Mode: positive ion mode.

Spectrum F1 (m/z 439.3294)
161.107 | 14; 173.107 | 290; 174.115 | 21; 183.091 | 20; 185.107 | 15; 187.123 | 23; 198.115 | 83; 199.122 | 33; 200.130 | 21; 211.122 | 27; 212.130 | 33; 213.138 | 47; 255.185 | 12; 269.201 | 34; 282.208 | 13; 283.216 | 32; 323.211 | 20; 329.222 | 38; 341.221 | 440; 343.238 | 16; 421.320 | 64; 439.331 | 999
Ion formula C28H43N2O2+; adduct and structure open. RT 4.5 min.
Peak formulas, by exact mass: 173.107: C11H13N2+ | 183.091: C12H11N2+ | 187.123: C12H15N2+ | 198.115: C13H14N2+• | 199.122: C13H15N2+ | 211.122: C14H15N2+ | 213.138: C14H17N2+ | 269.201: C18H25N2+ (C10H18O2 lost) | 283.216: C19H27N2+ (C9H16O2 lost) | 323.211: C21H27N2O+ (C7H16O lost) | 329.222: C20H29N2O2+ (C8H14 lost) | 341.221: C21H29N2O2+ (C7H14 lost) | 421.320: C28H41N2O+ (H2O lost) | 439.331: C28H43N2O2+ (precursor)

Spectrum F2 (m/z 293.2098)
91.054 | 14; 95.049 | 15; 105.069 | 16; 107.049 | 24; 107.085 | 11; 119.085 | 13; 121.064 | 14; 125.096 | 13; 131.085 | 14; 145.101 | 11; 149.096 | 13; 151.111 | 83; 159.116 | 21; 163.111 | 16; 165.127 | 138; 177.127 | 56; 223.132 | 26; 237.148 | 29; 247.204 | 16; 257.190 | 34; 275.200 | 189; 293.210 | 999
Ion formula C18H29O3+; adduct and structure open. RT 4.6 min.
Peak formulas, by exact mass: 91.054: C7H7+ | 95.049: C6H7O+ (C12H22O2 lost) | 105.069: C8H9+ (C10H20O3 lost) | 107.049: C7H7O+ (C11H22O2 lost) | 107.085: C8H11+ (C10H18O3 lost) | 119.085: C9H11+ (C9H18O3 lost) | 121.064: C8H9O+ (C10H20O2 lost) | 125.096: C8H13O+ (C10H16O2 lost) | 131.085: C10H11+ (C8H18O3 lost) | 145.101: C11H13+ (C7H16O3 lost) | 149.096: C10H13O+ (C8H16O2 lost) | 151.111: C10H15O+ (C8H14O2 lost) | 159.116: C12H15+ (C6H14O3 lost) | 163.111: C11H15O+ (C7H14O2 lost) | 165.127: C11H17O+ (C7H12O2 lost) | 177.127: C12H17O+ (C6H12O2 lost) | 223.132: C13H19O3+ (C5H10 lost) | 237.148: C14H21O3+ (C4H8 lost) | 247.204: C17H27O+ (CH2O2 lost) | 257.190: C18H25O+ (2 H2O lost) | 275.200: C18H27O2+ (H2O lost) | 293.210: C18H29O3+ (precursor)

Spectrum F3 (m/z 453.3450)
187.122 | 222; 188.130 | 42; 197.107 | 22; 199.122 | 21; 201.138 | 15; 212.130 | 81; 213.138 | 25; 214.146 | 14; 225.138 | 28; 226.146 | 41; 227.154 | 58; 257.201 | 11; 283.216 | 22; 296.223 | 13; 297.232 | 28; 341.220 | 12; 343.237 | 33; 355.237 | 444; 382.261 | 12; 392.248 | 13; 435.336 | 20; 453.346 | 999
Level 4: C29H44N2O2 | [M+H]+. RT 4.6 min.
Peak formulas, by exact mass: 187.122: C12H15N2+ | 197.107: C13H13N2+ | 199.122: C13H15N2+ | 212.130: C14H16N2+• | 213.138: C14H17N2+ | 225.138: C15H17N2+ | 227.154: C15H19N2+ | 283.216: C19H27N2+ (C10H18O2 lost) | 297.232: C20H29N2+ (C9H16O2 lost) | 343.237: C21H31N2O2+ (C8H14 lost) | 355.237: C22H31N2O2+ (C7H14 lost) | 435.336: C29H43N2O+ (H2O lost) | 453.346: C29H45N2O2+ (precursor)

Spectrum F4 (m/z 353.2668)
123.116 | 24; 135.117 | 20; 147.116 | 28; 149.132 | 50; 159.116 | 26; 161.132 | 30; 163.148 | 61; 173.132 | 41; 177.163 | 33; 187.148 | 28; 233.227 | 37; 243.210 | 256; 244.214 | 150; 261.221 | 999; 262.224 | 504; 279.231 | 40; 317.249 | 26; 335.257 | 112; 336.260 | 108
Ion C21H37O4+, likely [M+H]+ of C21H36O4; structure open. Likely class: Fatty Acyls. RT 4.7 min.
Peak formulas, by exact mass: 149.132: C11H17+ | 163.148: C12H19+ (C9H18O4 lost) | 173.132: C13H17+ (C8H20O4 lost) | 243.210: C18H27+ (C3H10O4 lost) | 261.221: C18H29O+ (C3H8O3 lost) | 335.257: C21H35O3+ (H2O lost)

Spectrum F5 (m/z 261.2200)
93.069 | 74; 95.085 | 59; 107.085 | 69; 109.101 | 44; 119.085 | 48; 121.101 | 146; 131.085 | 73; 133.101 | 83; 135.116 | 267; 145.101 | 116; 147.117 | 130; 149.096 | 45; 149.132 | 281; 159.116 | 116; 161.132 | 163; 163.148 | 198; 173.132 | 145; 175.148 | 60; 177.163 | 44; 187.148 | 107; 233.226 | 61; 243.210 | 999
Ion formula C18H29O+; adduct and structure open. Possibly formed in the source. Possibly an in-source product of F4. RT 4.7 min.
Peak formulas, by exact mass: 93.069: C7H9+ (C11H20O lost) | 95.085: C7H11+ (C11H18O lost) | 107.085: C8H11+ (C10H18O lost) | 109.101: C8H13+ (C10H16O lost) | 119.085: C9H11+ (C9H18O lost) | 121.101: C9H13+ (C9H16O lost) | 131.085: C10H11+ (C8H18O lost) | 133.101: C10H13+ (C8H16O lost) | 135.116: C10H15+ (C8H14O lost) | 145.101: C11H13+ (C7H16O lost) | 147.117: C11H15+ (C7H14O lost) | 149.096: C10H13O+ (C8H16 lost) | 149.132: C11H17+ (C7H12O lost) | 159.116: C12H15+ (C6H14O lost) | 161.132: C12H17+ (C6H12O lost) | 163.148: C12H19+ (C6H10O lost) | 173.132: C13H17+ (C5H12O lost) | 175.148: C13H19+ (C5H10O lost) | 177.163: C13H21+ (C5H8O lost) | 187.148: C14H19+ (C4H10O lost) | 233.226: C17H29+ (CO lost) | 243.210: C18H27+ (H2O lost)

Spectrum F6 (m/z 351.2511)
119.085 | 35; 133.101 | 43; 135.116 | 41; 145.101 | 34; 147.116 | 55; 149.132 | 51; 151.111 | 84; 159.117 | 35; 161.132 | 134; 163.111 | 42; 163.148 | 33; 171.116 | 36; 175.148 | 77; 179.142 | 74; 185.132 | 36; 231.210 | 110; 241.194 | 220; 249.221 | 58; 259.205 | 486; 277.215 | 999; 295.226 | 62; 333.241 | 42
Ion formula C21H35O4+; adduct and structure open. RT 4.8 min.
Peak formulas, by exact mass: 133.101: C10H13+ | 135.116: C10H15+ | 147.116: C11H15+ | 149.132: C11H17+ | 151.111: C10H15O+ | 161.132: C12H17+ (C9H18O4 lost) | 163.111: C11H15O+ (C10H20O3 lost) | 175.148: C13H19+ (C8H16O4 lost) | 179.142: C12H19O+ (C9H16O3 lost) | 231.210: C17H27+ (C4H8O4 lost) | 241.194: C18H25+ (C3H10O4 lost) | 249.221: C17H29O+ (C4H6O3 lost) | 259.205: C18H27O+ (C3H8O3 lost) | 277.215: C18H29O2+ (C3H6O2 lost) | 295.226: C18H31O3+ (C3H4O lost) | 333.241: C21H33O3+ (H2O lost)

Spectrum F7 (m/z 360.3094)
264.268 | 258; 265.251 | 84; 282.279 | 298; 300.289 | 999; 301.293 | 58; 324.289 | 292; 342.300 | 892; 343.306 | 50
[M+H]+ of C20H41NO4. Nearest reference: Cer 20:0;O3; the fit is partial. (ceramide). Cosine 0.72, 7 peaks. RT 4.8 min.
Peak formulas, by exact mass: 264.268: C18H34N+ (C2H8O4 lost) | 265.251: C18H33O+ (C2H9NO3 lost) | 282.279: C18H36NO+ (C2H6O3 lost) | 300.289: C18H38NO2+ (C2H4O2 lost) | 324.289: C20H38NO2+ (2 H2O lost) | 342.300: C20H40NO3+ (H2O lost)

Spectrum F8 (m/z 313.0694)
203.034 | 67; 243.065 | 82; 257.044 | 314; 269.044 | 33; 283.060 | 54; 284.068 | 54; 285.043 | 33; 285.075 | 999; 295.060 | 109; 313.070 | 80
Ion C17H13O6+, likely [M+H]+ of C17H12O6; structure open. RT 5.0 min.
Peak formulas, by exact mass: 203.034: C11H7O4+ (C6H6O2 lost) | 243.065: C14H11O4+ (C3H2O2 lost) | 257.044: C14H9O5+ (C3H4O lost) | 283.060: C16H11O5+ (CH2O lost) | 285.075: C16H13O5+ (CO lost) | 295.060: C17H11O5+ (H2O lost) | 313.070: C17H13O6+ (precursor)
Structure candidates for C17H12O6 [M+H]+, most likely first: COc1cc2c(c3oc(=O)c4c(c13)C=CC4=O)C1CCOC1O2 17% | dihydrodemethylsterigmatocystin, O=c1c2c(O)cccc2oc2c3c(cc(O)c12)OC1OCCC31 6% | O=CC=Cc1ccc2c3c(c(O)c(O)c2c(=O)c1O)OCC=C3 6% | none of these 71%

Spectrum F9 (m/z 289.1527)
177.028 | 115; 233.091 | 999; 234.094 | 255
Ion C12H27NaO4P+, likely [M+Na]+ of C12H27O4P; structure open. Likely class: Organic phosphoric acids and derivatives. RT 5.0 min.
Peak formulas, by exact mass: 177.028: C4H11NaO4P+ (C8H16 lost) | 233.091: C8H19NaO4P+ (C4H8 lost)
Structure candidates for C12H27O4P [M+Na]+, most likely first: Triisobutyl phosphate, CC(C)COP(=O)(OCC(C)C)OCC(C)C 27% | Tributyl phosphate, CCCCOP(=O)(OCCCC)OCCCC 6% | none of these 67%

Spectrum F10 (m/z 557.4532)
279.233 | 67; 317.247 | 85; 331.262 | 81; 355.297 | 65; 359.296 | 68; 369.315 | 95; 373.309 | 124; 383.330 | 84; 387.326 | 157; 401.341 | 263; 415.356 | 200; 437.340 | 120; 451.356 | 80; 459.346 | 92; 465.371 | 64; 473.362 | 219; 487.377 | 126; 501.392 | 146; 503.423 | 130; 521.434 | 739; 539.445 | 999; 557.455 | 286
Ion formula C36H61O4+; adduct and structure open. Likely class: Fatty Acyls. RT 5.0 min.
Peak formulas, by exact mass: 317.247: C21H33O2+ | 331.262: C22H35O2+ | 369.315: C26H41O+ (C10H20O3 lost) | 373.309: C25H41O2+ (C11H20O2 lost) | 383.330: C27H43O+ (C9H18O3 lost) | 387.326: C26H43O2+ (C10H18O2 lost) | 401.341: C27H45O2+ (C9H16O2 lost) | 415.356: C28H47O2+ (C8H14O2 lost) | 459.346: C29H47O4+ (C7H14 lost) | 473.362: C30H49O4+ (C6H12 lost) | 487.377: C31H51O4+ (C5H10 lost) | 501.392: C32H53O4+ (C4H8 lost) | 503.423: C36H55O+ (3 H2O lost) | 521.434: C36H57O2+ (2 H2O lost) | 539.445: C36H59O3+ (H2O lost) | 557.455: C36H61O4+ (precursor)

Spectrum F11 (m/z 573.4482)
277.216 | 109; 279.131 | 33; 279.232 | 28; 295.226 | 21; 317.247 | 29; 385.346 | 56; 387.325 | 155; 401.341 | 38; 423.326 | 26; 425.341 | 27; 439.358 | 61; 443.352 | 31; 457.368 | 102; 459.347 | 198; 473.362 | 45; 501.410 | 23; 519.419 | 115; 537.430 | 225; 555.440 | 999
Ion formula C36H61O5+; adduct and structure open. RT 5.1 min.
Peak formulas, by exact mass: 277.216: C18H29O2+ | 385.346: C27H45O+ (C9H16O4 lost) | 387.325: C26H43O2+ (C10H18O3 lost) | 439.358: C30H47O2+ (C6H14O3 lost) | 457.368: C30H49O3+ (C6H12O2 lost) | 459.347: C29H47O4+ (C7H14O lost) | 473.362: C30H49O4+ (C6H12O lost) | 519.419: C36H55O2+ (3 H2O lost) | 537.430: C36H57O3+ (2 H2O lost) | 555.440: C36H59O4+ (H2O lost)

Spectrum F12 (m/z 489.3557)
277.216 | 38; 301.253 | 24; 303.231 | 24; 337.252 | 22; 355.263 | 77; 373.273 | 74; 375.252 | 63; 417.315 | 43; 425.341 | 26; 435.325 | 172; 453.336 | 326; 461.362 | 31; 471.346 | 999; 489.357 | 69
Ion formula C30H49O5+; adduct and structure open. RT 5.1 min.
Peak formulas, by exact mass: 355.263: C24H35O2+ (C6H14O3 lost) | 373.273: C24H37O3+ (C6H12O2 lost) | 375.252: C23H35O4+ (C7H14O lost) | 417.315: C30H41O+ (H8O4 lost) | 435.325: C30H43O2+ (3 H2O lost) | 453.336: C30H45O3+ (2 H2O lost) | 471.346: C30H47O4+ (H2O lost) | 489.357: C30H49O5+ (precursor)

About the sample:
Sample origin: Aspergillus sp. 3G and Phellinus noxius
Mass spectrometer: LTQ Orbitrap Elite
Study design: Aspergillus strain 3G was cocultured with the wood-rotting fungus Phellinus noxius and the extract was analysed by LC-MS/MS. The dataset supports molecular networking, with fellutamides as a keyword of interest.
Preparation in this study: Coculture extract analysed by LC-MS/MS on an LTQ Orbitrap Elite in positive mode.
Treatment: co-culture with Phellinus noxius
Method: positive mode, LTQ Orbitrap Elite
Strain: 3G
Study: Aspergillus 3G cocultured with Phellinus noxius
